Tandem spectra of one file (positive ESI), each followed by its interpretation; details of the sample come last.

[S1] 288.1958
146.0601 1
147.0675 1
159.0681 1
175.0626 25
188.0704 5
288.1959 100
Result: Ion formula C18H26NO2+; adduct and structure open. Likely class: Quinolines and derivatives. Observed at 393 s.
Peak assignments: 175.0626 C10H9NO2+• | 188.0704 C11H10NO2+ | 288.1959 C18H26NO2+ precursor

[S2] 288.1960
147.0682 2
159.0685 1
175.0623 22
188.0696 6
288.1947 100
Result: Ion formula C18H26NO2+; adduct and structure open. Likely class: Quinolines and derivatives. Observed at 391 s.
Peak assignments: 175.0623 C10H9NO2+• | 188.0696 C11H10NO2+ | 288.1947 C18H26NO2+ precursor

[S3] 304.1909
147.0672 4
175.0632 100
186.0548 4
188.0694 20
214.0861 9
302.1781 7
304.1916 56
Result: Ion formula C18H26NO3+; adduct and structure open. Likely class: Quinolines and derivatives. Observed at 394 s.
Peak assignments: 175.0632 C10H9NO2+• | 188.0694 C11H10NO2+ | 304.1916 C18H26NO3+ precursor

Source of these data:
Species: Pseudomonas aeruginosa
Mass spectrometer: impact HD
Study design: Seven Pseudomonas aeruginosa strains (two lab strains and five cystic fibrosis clinical isolates) were grown in dialyzed mucin artificial sputum medium (SCFM2) and profiled by LC-MS/MS. The aim was to compare secondary metabolite production across strains, such as acyl putrescines, rhamnolipids and phenazines.
Extract: ethyl acetate:methanol 1:1
Origin: cystic fibrosis clinical isolate
Strain: mFLRO1
Time: 48 h
Medium: dialyzed bovine submaxillary mucin SCFM2 artificial sputum medium
Project: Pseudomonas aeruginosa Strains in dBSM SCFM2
